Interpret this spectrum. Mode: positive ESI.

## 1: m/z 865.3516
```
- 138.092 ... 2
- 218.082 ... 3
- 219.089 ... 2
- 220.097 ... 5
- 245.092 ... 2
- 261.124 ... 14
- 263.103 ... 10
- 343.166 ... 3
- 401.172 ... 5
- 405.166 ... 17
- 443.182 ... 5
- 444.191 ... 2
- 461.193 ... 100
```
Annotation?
Unassigned. Retention time: 1.3 min.

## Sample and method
Species: Tabernaemontana coffeoides
Mass spectrometer: Q Exactive
Material: leaves
Method: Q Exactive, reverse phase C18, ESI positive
Extract: ethyl acetate (100%)
Study: sdiv ecometabolomics toydataset
Accession: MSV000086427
